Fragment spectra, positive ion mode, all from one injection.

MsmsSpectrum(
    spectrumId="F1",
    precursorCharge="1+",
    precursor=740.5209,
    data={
    599.5012: (1000, "C39H67O4+ (C2H8NO4P lost)"),
    600.5114: (687, "C35H71NO4P+ (C6H4O4 lost)"),
    601.5137: 416,
    463.2690: 319,
    737.4517: 211,
    321.2796: (204, "C21H37O2+"),
    738.4965: 177,
    337.2700: 153,
    233.1864: 148,
    697.4941: 144
}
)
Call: [M+H]+ of PE 36:4, C41H74NO8P (rule-based lipid annotation). Sum composition; the individual chains are not resolved. Retention 11.2 min.

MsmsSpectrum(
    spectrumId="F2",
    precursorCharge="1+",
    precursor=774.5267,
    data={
    575.5049: (1000, "C37H67O4+ (C4H10NO6P lost)"),
    576.5081: 391,
    590.5162: (241, "C37H68NO4+ (C4H9O6P lost)"),
    589.5192: (173, "C38H69O4+ (C3H8NO6P lost)"),
    577.5029: (129, "C33H69O7+ (C8H8NO3P lost)"),
    707.0900: 77,
    568.1609: 73,
    771.4219: 72,
    635.2264: 69,
    371.7101: 65
}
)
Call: Ion C41H77NO10P+, likely [M+H]+ of C41H76NO10P; structure open. Likely class: Glycerophospholipids. Confidence 0.94. Retention 12.2 min.

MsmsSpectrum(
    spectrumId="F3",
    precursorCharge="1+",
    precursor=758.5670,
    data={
    184.0749: (1000, "C12H10NO+"),
    599.4968: 122,
    621.4698: 103,
    185.0724: 101,
    719.4618: 100,
    755.0315: 96,
    282.2819: 74,
    756.9891: 65,
    323.1922: 62,
    633.0436: 60
}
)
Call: Ion C42H81NO8P+, likely [M+H]+ of C42H80NO8P; structure open. Likely class: Glycerophospholipids. Confidence 1.00. Retention 12.1 min.

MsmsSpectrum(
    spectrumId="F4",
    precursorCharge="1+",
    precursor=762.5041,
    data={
    621.4820: (1000, "C39H66NaO4+ (C2H8NO4P lost)"),
    599.5029: 496,
    184.0744: 432,
    622.4902: (365, "C35H70NNaO4P+ (C6H4O4 lost)"),
    719.4608: (294, "C39H69NaO8P+ (C2H5N lost)"),
    600.5088: 162,
    720.4612: 138,
    762.5151: 135,
    575.4896: 127,
    623.4854: 82
}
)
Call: Ion formula C41H74NNaO8P+; adduct and structure open. Likely class: Glycerophospholipids. Confidence 0.96. Retention 12.1 min.

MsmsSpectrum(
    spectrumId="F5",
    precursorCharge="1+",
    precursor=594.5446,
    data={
    276.2674: (1000, "C19H34N+"),
    277.2744: 220,
    294.2758: 213,
    203.1744: 109,
    259.2446: 108,
    260.2426: 89,
    321.2115: 88,
    300.2892: (85, "C18H38NO2+"),
    534.5692: 79,
    295.2802: 78
}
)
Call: Ion formula C37H72NO4+; adduct and structure open. Confidence 0.98. Retention 11.0 min.

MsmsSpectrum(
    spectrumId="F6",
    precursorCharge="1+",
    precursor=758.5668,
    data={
    184.0740: (1000, "C5H15NO4P+"),
    756.9745: 167,
    495.3387: 165,
    599.5026: (165, "C39H67O4+ (C3H14NO4P lost)"),
    273.0221: 108,
    719.4579: 103,
    756.4955: 85,
    515.9918: 84,
    299.0633: 79,
    755.5701: 77
}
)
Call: Fragments are those of a phosphatidylcholine. Mass fits PC 34:2, C42H80NO8P, as [M+H]+. Retention 12.0 min.

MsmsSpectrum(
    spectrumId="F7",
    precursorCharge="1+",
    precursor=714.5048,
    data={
    573.4833: 1000,
    575.4955: 486,
    574.4924: (458, "C37H66O4+•"),
    239.2414: 213,
    263.2338: 144,
    659.5033: (130, "C37H72O7P+ (C2HNO lost)"),
    256.0769: 120,
    711.5282: 118,
    337.2727: (114, "C21H37O3+"),
    273.1992: 112
}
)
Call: PE 34:3, C39H72NO8P, [M+H]+; phosphatidylethanolamine by its class-specific fragments. Retention 10.5 min.

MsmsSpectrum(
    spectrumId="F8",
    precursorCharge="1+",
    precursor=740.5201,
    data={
    599.5022: (1000, "C39H67O4+ (C2H8NO4P lost)"),
    600.5063: 413,
    601.5120: 76,
    263.2389: 66,
    306.2790: (45, "C20H36NO+"),
    337.2757: 44
}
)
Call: [M+H]+ of PE 36:4, C41H74NO8P (rule-based lipid annotation). Retention 12.1 min.

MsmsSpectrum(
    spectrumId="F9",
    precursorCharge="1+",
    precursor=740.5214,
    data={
    599.4987: 1000,
    600.5071: 582,
    445.2768: 152,
    306.2785: (146, "C20H36NO+"),
    309.2783: (126, "C20H37O2+"),
    503.3250: 123,
    563.3764: 116,
    737.5320: 115,
    706.5034: 109,
    307.2007: 108
}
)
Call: Fragments are those of a phosphatidylethanolamine. Mass fits PE 36:4, C41H74NO8P, as [M+H]+. Retention 11.2 min.

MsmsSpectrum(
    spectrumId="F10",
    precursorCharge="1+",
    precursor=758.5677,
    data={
    184.0732: (1000, "C5H15NO4P+"),
    575.5028: (292, "C37H67O4+ (C5H14NO4P lost)"),
    599.5013: (165, "C39H67O4+ (C3H14NO4P lost)"),
    621.4821: (148, "C34H70O7P+ (C8H11NO lost)"),
    576.5052: 104,
    573.4865: (68, "C37H65O4+ (C5H16NO4P lost)"),
    719.4640: 66,
    185.0756: 45
}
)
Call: [M+H]+ of PC 34:2, C42H80NO8P (rule-based lipid annotation). Only the total of carbons and double bonds is known. Retention 12.1 min.

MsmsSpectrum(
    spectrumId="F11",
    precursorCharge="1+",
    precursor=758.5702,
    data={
    184.0729: (1000, "C5H15NO4P+"),
    621.4849: 177,
    575.4979: 147,
    599.4996: 131,
    185.0754: 89,
    719.4517: 66,
    576.5128: 49,
    326.2715: 44,
    756.5184: 40
}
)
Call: Fragments are those of a phosphatidylcholine. Mass fits PC 34:2, C42H80NO8P, as [M+H]+. Retention 12.1 min.

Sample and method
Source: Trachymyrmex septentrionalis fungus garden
Instrument: maXis
Study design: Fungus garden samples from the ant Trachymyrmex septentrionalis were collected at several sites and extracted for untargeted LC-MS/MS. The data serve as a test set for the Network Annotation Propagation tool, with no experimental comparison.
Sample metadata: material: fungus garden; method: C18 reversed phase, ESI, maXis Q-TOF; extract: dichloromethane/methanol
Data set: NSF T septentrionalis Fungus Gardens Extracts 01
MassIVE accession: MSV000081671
